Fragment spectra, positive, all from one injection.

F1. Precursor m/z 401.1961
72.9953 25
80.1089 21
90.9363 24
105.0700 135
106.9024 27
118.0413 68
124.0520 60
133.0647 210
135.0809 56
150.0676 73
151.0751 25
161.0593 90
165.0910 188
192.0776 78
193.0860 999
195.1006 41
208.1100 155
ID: [M+H-H2O]+, C23H30O7, C=CCc1cc(OC)c(OC(C)C(O)c2cc(OC)c(OC)c(OC)c2)c(OC)c1, 2-(4-Allyl-2,6-dimethoxyphenoxy)-1-(3,4,5-trimethoxyphenyl)-1-propanol [level 2]. Retention time: 10.5 min.
Annotated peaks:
105.0700 = C8H9+
133.0647 = C9H9O+
135.0809 = C9H11O+
151.0751 = C9H11O2+
161.0593 = C10H9O2+
165.0910 = C10H13O2+
193.0860 = C11H13O3+ (piece *Oc1c(OC)cc(CC=C)cc1OC)
208.1100 = C12H16O3+•

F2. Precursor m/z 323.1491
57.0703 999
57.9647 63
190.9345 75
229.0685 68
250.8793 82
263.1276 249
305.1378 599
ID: Composition C17H23O6+; not identified further. Confidence 0.94. Retention time: 9.9 min.
Annotated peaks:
57.0703 = C4H9+
263.1276 = C15H19O4+ (loss of C2H4O2)
305.1378 = C17H21O5+ (loss of H2O)

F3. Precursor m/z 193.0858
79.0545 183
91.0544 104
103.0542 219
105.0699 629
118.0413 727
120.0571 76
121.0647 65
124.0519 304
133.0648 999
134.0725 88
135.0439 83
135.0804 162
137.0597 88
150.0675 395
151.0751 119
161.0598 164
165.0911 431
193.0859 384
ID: Composition C11H13O3+; not identified further. Confidence 1.00. Retention time: 10.2 min.
Annotated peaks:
79.0545 = C6H7+
91.0544 = C7H7+
103.0542 = C8H7+ (loss of C3H6O3)
105.0699 = C8H9+ (loss of C3H4O3)
118.0413 = C8H6O+•
121.0647 = C8H9O+ (loss of C3H4O2)
124.0519 = C7H8O2+•
133.0648 = C9H9O+ (loss of C2H4O2)
135.0439 = C8H7O2+ (loss of C3H6O)
135.0804 = C9H11O+ (loss of C2H2O2)
137.0597 = C8H9O2+ (loss of C3H4O)
150.0675 = C9H10O2+•
151.0751 = C9H11O2+ (loss of C2H2O)
161.0598 = C10H9O2+ (loss of CH4O)
165.0911 = C10H13O2+ (loss of CO)
193.0859 = C11H13O3+ (precursor)

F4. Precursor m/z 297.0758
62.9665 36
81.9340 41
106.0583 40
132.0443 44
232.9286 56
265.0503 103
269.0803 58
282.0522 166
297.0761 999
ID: Composition C17H13O5+; not identified further. Confidence 0.94. Retention time: 9.8 min.
Annotated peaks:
265.0503 = C16H9O4+ (loss of CH4O)
269.0803 = C16H13O4+ (loss of CO)
282.0522 = C16H10O5+•
297.0761 = C17H13O5+ (precursor)

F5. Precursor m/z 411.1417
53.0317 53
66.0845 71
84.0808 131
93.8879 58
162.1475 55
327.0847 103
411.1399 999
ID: No annotation. Retention time: 9.5 min.

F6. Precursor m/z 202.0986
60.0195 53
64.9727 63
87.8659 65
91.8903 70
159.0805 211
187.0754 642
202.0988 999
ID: Not annotated. Retention time: 10.6 min.

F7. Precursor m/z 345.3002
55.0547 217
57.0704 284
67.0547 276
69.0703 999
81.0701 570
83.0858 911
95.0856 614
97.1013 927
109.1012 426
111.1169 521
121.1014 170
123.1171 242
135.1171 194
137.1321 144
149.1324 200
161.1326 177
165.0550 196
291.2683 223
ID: Ion C20H41O4+, likely [M+H]+ of C20H40O4; structure open. Likely class: Fatty Acyls. Confidence 0.97. Retention time: 9.5 min.
Annotated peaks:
55.0547 = C4H7+
57.0704 = C4H9+
67.0547 = C5H7+
69.0703 = C5H9+
81.0701 = C6H9+
83.0858 = C6H11+
95.0856 = C7H11+
97.1013 = C7H13+
109.1012 = C8H13+
111.1169 = C8H15+
121.1014 = C9H13+
123.1171 = C9H15+
135.1171 = C10H15+
137.1321 = C10H17+
149.1324 = C11H17+
161.1326 = C12H17+
291.2683 = C20H35O+ (loss of 3 H2O)

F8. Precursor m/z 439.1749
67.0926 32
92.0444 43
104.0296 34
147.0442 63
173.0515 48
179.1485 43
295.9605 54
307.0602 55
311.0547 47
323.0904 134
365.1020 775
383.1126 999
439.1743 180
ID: Ion C25H27O7+, likely [M+H]+ of C25H26O7; structure open. Confidence 0.95. Retention time: 10.2 min.
Annotated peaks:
147.0442 = C9H7O2+
307.0602 = C18H11O5+
311.0547 = C17H11O6+
323.0904 = C19H15O5+
365.1020 = C21H17O6+ (loss of C4H10O)
383.1126 = C21H19O7+ (loss of C4H8)
439.1743 = C25H27O7+ (precursor)

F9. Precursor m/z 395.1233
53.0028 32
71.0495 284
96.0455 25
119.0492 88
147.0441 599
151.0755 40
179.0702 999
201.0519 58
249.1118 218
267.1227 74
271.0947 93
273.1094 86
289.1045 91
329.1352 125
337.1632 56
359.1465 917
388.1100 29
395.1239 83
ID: Ion C18H25ClNaO6+, likely [M+Na]+ of C18H25ClO6; structure open. Confidence 0.95. Retention time: 10.3 min.
Annotated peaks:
71.0495 = C4H7O+
119.0492 = C8H7O+
147.0441 = C9H7O2+
151.0755 = C9H11O2+
179.0702 = C10H11O3+
249.1118 = C14H17O4+
267.1227 = C14H19O5+
289.1045 = C14H18NaO5+
329.1352 = C17H22NaO5+ (loss of CH3ClO)
359.1465 = C18H24NaO6+ (loss of HCl)
395.1239 = C18H25ClNaO6+ (precursor)

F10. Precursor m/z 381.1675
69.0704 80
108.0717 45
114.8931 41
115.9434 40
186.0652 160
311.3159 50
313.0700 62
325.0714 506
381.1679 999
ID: No confident match or formula. Retention time: 9.7 min.

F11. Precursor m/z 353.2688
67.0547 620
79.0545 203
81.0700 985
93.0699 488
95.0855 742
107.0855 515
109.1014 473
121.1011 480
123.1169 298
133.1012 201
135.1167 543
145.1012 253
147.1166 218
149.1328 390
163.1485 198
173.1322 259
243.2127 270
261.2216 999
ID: Lipid MG 18:3 (C21H36O4, [M+H]+); chains and positions are not fixed. Confidence 0.93. Retention time: 10.0 min.
Annotated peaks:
67.0547 = C5H7+
79.0545 = C6H7+
81.0700 = C6H9+
93.0699 = C7H9+
95.0855 = C7H11+
107.0855 = C8H11+
109.1014 = C8H13+
121.1011 = C9H13+
123.1169 = C9H15+
133.1012 = C10H13+
135.1167 = C10H15+
145.1012 = C11H13+
147.1166 = C11H15+
149.1328 = C11H17+
163.1485 = C12H19+
173.1322 = C13H17+
261.2216 = C18H29O+ (loss of C3H8O3)

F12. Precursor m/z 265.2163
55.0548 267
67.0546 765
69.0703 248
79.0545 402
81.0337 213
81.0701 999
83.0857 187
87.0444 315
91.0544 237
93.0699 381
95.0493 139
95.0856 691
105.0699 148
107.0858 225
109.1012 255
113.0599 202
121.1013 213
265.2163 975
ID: Composition C17H29O2+; not identified further. Likely class: Fatty Acyls. Confidence 1.00. Retention time: 9.9 min.
Annotated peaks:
55.0548 = C4H7+
67.0546 = C5H7+
69.0703 = C5H9+
79.0545 = C6H7+
81.0337 = C5H5O+
81.0701 = C6H9+
83.0857 = C6H11+
87.0444 = C4H7O2+
91.0544 = C7H7+
93.0699 = C7H9+
95.0493 = C6H7O+
95.0856 = C7H11+
105.0699 = C8H9+
107.0858 = C8H11+
109.1012 = C8H13+
113.0599 = C6H9O2+
121.1013 = C9H13+
265.2163 = C17H29O2+ (precursor)

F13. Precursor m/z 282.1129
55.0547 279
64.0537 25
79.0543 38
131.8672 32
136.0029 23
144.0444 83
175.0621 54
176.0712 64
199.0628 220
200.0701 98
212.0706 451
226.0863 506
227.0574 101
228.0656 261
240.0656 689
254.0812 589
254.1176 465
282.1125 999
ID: Ion formula probably C17H16NO3+. Confidence 0.79. Retention time: 10.4 min.
Annotated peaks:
55.0547 = C4H7+
79.0543 = C6H7+
144.0444 = C9H6NO+
176.0712 = C10H10NO2+
199.0628 = C12H9NO2+•
200.0701 = C12H10NO2+ (loss of C5H6O)
212.0706 = C13H10NO2+ (loss of C4H6O)
226.0863 = C14H12NO2+ (loss of C3H4O)
227.0574 = C13H9NO3+•
228.0656 = C13H10NO3+ (loss of C4H6)
240.0656 = C14H10NO3+ (loss of C3H6)
254.0812 = C15H12NO3+ (loss of C2H4)
254.1176 = C16H16NO2+ (loss of CO)
282.1125 = C17H16NO3+ (precursor)

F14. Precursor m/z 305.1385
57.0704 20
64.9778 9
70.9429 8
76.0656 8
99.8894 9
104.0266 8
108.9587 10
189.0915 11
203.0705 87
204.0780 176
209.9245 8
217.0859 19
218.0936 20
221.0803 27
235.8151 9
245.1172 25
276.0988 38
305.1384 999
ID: Composition C17H21O5+; not identified further. Likely class: Coumarins and derivatives. Confidence 0.96. Retention time: 9.9 min.
Annotated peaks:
57.0704 = C4H9+
189.0915 = C12H13O2+
203.0705 = C12H11O3+
204.0780 = C12H12O3+•
217.0859 = C13H13O3+ (loss of C4H8O2)
218.0936 = C13H14O3+•
221.0803 = C12H13O4+ (loss of C5H8O)
245.1172 = C15H17O3+ (loss of C2H4O2)
276.0988 = C15H16O5+•
305.1384 = C17H21O5+ (precursor)

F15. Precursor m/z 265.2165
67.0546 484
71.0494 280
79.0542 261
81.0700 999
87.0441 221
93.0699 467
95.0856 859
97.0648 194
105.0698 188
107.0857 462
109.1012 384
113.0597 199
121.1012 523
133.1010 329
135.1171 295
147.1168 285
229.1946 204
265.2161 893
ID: Composition C17H29O2+; not identified further. Likely class: Fatty Acyls. Confidence 1.00. Retention time: 10.7 min.
Annotated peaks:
67.0546 = C5H7+
71.0494 = C4H7O+
79.0542 = C6H7+
81.0700 = C6H9+
87.0441 = C4H7O2+
93.0699 = C7H9+
95.0856 = C7H11+
97.0648 = C6H9O+
105.0698 = C8H9+
107.0857 = C8H11+
109.1012 = C8H13+
113.0597 = C6H9O2+
121.1012 = C9H13+
133.1010 = C10H13+
135.1171 = C10H15+
147.1168 = C11H15+
229.1946 = C17H25+ (loss of 2 H2O)
265.2161 = C17H29O2+ (precursor)

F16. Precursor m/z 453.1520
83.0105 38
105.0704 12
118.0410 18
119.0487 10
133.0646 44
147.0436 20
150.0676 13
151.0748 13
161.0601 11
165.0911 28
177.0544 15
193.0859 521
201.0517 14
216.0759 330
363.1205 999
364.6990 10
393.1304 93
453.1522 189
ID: Ion C23H26NaO8+, likely [M+Na]+ of C23H26O8; structure open. Likely class: Benzene and substituted derivatives. Confidence 0.97. Retention time: 10.3 min.
Chance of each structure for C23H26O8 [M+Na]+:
C=CCc1cc(OC)c(OC(CO)C(OC(C)=O)c2ccc3c(c2)OCO3)c(OC)c1 (in silico) (0.09)
C=CCc1cc(OC)c(OC(C)C(OC(C)=O)c2cc(O)c3c(c2)OCO3)c(OC)c1 (in silico) (0.04)
C=CCc1cc(OC)c(OC(C)C(OC(C)=O)c2cc3c(cc2O)OCO3)c(OC)c1 (in silico) (0.03)
other (0.84)
Annotated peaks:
133.0646 = C9H9O+
193.0859 = C11H13O3+
216.0759 = C11H13NaO3+•
363.1205 = C20H20NaO5+ (loss of C3H6O3)
393.1304 = C21H22NaO6+ (loss of C2H4O2)
453.1522 = C23H26NaO8+ (precursor)

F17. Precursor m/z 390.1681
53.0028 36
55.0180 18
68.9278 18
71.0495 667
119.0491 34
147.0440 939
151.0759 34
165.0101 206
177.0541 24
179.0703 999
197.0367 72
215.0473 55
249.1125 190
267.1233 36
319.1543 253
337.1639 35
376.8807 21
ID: Composition C18H29ClNO6+; not identified further. This ion alone may not settle the call. Confidence 0.97. Retention time: 10.0 min.
Annotated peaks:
71.0495 = C4H7O+
147.0440 = C9H7O2+
165.0101 = C9H6ClO+
179.0703 = C10H11O3+
197.0367 = C10H10ClO2+
215.0473 = C10H12ClO3+

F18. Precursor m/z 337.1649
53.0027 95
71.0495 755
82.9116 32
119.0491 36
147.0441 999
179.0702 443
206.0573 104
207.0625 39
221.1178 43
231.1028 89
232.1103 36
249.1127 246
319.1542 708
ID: Ion formula probably C18H25O6+. Confidence 0.84. Retention time: 10.0 min.
Annotated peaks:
53.0027 = C3HO+
71.0495 = C4H7O+
147.0441 = C9H7O2+
179.0702 = C10H11O3+
206.0573 = C11H10O4+•
221.1178 = C13H17O3+
249.1127 = C14H17O4+ (loss of C4H8O2)
319.1542 = C18H23O5+ (loss of H2O)

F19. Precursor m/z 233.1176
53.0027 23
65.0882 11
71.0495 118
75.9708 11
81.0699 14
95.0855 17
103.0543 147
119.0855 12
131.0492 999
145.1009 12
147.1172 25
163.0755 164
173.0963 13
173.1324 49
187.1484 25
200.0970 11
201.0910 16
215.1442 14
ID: Composition C14H17O3+; not identified further. Likely class: Phenol esters. Confidence 0.99. Retention time: 10.1 min.
Annotated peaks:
71.0495 = C4H7O+
103.0543 = C8H7+
131.0492 = C9H7O+
163.0755 = C10H11O2+ (loss of C4H6O)

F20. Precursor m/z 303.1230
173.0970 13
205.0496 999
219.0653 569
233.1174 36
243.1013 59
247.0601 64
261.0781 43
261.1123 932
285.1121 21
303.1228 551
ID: Ion C17H19O5+, likely [M+H]+ of C17H18O5; structure open. Likely class: Coumarins and derivatives. Confidence 0.93. Retention time: 9.7 min.
Chance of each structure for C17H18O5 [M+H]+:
C=CC(C)(C)c1cc2ccc(OC)c(OC(C)=O)c2oc1=O (in silico) (0.19)
C=CC(C)(C)c1cc2cc(OC)c(OC(C)=O)cc2oc1=O (in silico) (0.05)
other (0.76)
Annotated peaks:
205.0496 = C11H9O4+ (loss of C6H10O)
219.0653 = C12H11O4+ (loss of C5H8O)
243.1013 = C15H15O3+ (loss of C2H4O2)
247.0601 = C13H11O5+ (loss of C4H8)
261.1123 = C15H17O4+ (loss of C2H2O)
303.1228 = C17H19O5+ (precursor)

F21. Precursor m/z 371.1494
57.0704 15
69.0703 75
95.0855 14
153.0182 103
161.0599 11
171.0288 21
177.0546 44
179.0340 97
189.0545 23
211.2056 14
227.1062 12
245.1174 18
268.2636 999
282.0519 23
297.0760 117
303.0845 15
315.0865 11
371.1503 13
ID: Unknown. Retention time: 9.7 min.

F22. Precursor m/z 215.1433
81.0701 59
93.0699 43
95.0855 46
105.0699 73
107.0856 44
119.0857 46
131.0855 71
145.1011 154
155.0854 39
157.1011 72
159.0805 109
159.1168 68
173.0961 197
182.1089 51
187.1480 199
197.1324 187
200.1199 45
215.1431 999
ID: Composition C15H19O+; not identified further. Likely class: Prenol lipids. Confidence 1.00. Retention time: 9.9 min.
Annotated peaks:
81.0701 = C6H9+
93.0699 = C7H9+
95.0855 = C7H11+
105.0699 = C8H9+
107.0856 = C8H11+
119.0857 = C9H11+ (loss of C6H8O)
131.0855 = C10H11+ (loss of C5H8O)
145.1011 = C11H13+ (loss of C4H6O)
155.0854 = C12H11+ (loss of C3H8O)
157.1011 = C12H13+ (loss of C3H6O)
159.0805 = C11H11O+ (loss of C4H8)
159.1168 = C12H15+ (loss of C3H4O)
173.0961 = C12H13O+ (loss of C3H6)
182.1089 = C14H14+•
187.1480 = C14H19+ (loss of CO)
197.1324 = C15H17+ (loss of H2O)
200.1199 = C14H16O+•
215.1431 = C15H19O+ (precursor)

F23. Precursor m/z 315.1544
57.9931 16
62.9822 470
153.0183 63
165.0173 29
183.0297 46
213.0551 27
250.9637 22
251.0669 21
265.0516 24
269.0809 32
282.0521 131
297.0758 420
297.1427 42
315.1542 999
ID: No annotation. Retention time: 9.8 min.

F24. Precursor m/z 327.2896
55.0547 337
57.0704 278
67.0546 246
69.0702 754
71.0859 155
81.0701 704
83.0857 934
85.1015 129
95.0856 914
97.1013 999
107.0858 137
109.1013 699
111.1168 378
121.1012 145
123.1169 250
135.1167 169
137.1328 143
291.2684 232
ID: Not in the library, but it fragments like FA 18:1 offset by +44.0262 = +C2H4O. (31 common, 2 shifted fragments) Ion C20H39O3+, neutral C20H38O3. Treat the relationship as a lead only. Retention time: 9.5 min.
Annotated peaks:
55.0547 = C4H7+
57.0704 = C4H9+
67.0546 = C5H7+
69.0702 = C5H9+
71.0859 = C5H11+
81.0701 = C6H9+
83.0857 = C6H11+
85.1015 = C6H13+
95.0856 = C7H11+
97.1013 = C7H13+
107.0858 = C8H11+
109.1013 = C8H13+
111.1168 = C8H15+
121.1012 = C9H13+
123.1169 = C9H15+
135.1167 = C10H15+
137.1328 = C10H17+
291.2684 = C20H35O+ (loss of 2 H2O)

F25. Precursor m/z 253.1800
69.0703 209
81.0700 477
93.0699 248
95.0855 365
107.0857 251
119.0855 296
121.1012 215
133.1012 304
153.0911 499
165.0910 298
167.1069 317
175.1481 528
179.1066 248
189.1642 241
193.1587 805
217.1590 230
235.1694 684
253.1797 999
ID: Composition C15H25O3+; not identified further. Confidence 1.00. Retention time: 9.8 min.
Annotated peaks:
69.0703 = C5H9+
81.0700 = C6H9+
93.0699 = C7H9+
95.0855 = C7H11+
107.0857 = C8H11+
119.0855 = C9H11+
121.1012 = C9H13+
133.1012 = C10H13+
153.0911 = C9H13O2+
165.0910 = C10H13O2+ (loss of C5H12O)
167.1069 = C10H15O2+ (loss of C5H10O)
175.1481 = C13H19+ (loss of C2H6O3)
179.1066 = C11H15O2+ (loss of C4H10O)
189.1642 = C14H21+ (loss of CH2O2 + H2O)
193.1587 = C13H21O+ (loss of C2H4O2)
217.1590 = C15H21O+ (loss of 2 H2O)
235.1694 = C15H23O2+ (loss of H2O)
253.1797 = C15H25O3+ (precursor)

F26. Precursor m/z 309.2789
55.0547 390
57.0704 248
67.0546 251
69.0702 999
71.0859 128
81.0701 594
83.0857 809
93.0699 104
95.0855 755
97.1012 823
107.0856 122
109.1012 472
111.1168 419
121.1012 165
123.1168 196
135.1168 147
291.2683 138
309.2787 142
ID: Composition C20H37O2+; not identified further. Likely class: Fatty Acyls. Confidence 1.00. Retention time: 9.4 min.
Annotated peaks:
55.0547 = C4H7+
57.0704 = C4H9+
67.0546 = C5H7+
69.0702 = C5H9+
71.0859 = C5H11+
81.0701 = C6H9+
83.0857 = C6H11+
93.0699 = C7H9+
95.0855 = C7H11+
97.1012 = C7H13+
107.0856 = C8H11+
109.1012 = C8H13+
111.1168 = C8H15+
121.1012 = C9H13+
123.1168 = C9H15+
135.1168 = C10H15+
291.2683 = C20H35O+ (loss of H2O)
309.2787 = C20H37O2+ (precursor)

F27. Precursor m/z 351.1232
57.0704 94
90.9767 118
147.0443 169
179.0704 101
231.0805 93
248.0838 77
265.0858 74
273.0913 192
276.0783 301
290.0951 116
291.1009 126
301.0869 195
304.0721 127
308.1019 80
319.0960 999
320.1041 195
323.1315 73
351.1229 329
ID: Composition C21H19O5+; not identified further. Confidence 1.00. Retention time: 9.7 min.
Annotated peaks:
57.0704 = C4H9+
147.0443 = C9H7O2+
179.0704 = C10H11O3+
231.0805 = C17H11O+
265.0858 = C17H13O3+ (loss of C4H6O2)
273.0913 = C19H13O2+ (loss of C2H6O3)
276.0783 = C18H12O3+•
291.1009 = C19H15O3+ (loss of C2H4O2)
304.0721 = C19H12O4+•
319.0960 = C20H15O4+ (loss of CH4O)
320.1041 = C20H16O4+•
351.1229 = C21H19O5+ (precursor)

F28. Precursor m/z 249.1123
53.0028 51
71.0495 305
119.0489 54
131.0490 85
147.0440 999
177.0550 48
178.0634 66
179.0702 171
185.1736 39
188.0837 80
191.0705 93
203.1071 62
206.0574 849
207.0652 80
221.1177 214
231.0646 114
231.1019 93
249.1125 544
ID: Composition C14H17O4+; not identified further. Confidence 0.99. Retention time: 10.0 min.
Annotated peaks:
53.0028 = C3HO+
71.0495 = C4H7O+
119.0489 = C8H7O+
131.0490 = C9H7O+
147.0440 = C9H7O2+
177.0550 = C10H9O3+ (loss of C4H8O)
179.0702 = C10H11O3+ (loss of C4H6O)
191.0705 = C11H11O3+ (loss of C3H6O)
203.1071 = C13H15O2+ (loss of CH2O2)
206.0574 = C11H10O4+•
207.0652 = C11H11O4+ (loss of C3H6)
221.1177 = C13H17O3+ (loss of CO)
231.1019 = C14H15O3+ (loss of H2O)
249.1125 = C14H17O4+ (precursor)

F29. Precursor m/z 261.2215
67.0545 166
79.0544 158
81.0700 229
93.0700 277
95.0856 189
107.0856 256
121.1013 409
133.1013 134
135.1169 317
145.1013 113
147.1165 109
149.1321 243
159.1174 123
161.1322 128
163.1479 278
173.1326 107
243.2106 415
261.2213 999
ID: Composition C18H29O+; not identified further. Confidence 1.00. Retention time: 10.1 min.
Annotated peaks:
67.0545 = C5H7+
79.0544 = C6H7+
81.0700 = C6H9+
93.0700 = C7H9+
95.0856 = C7H11+
107.0856 = C8H11+
121.1013 = C9H13+
133.1013 = C10H13+
135.1169 = C10H15+
145.1013 = C11H13+
147.1165 = C11H15+
149.1321 = C11H17+
159.1174 = C12H15+
161.1322 = C12H17+
163.1479 = C12H19+ (loss of C6H10O)
173.1326 = C13H17+ (loss of C5H12O)
243.2106 = C18H27+ (loss of H2O)
261.2213 = C18H29O+ (precursor)

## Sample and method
Mass spectrometer: Q Exactive
Preparation in this study: Natural product library plates analysed by LC-MS/MS, Q Exactive, positive ionisation mode.
Material: natural product library plate
Method: Q Exactive, positive mode
Title: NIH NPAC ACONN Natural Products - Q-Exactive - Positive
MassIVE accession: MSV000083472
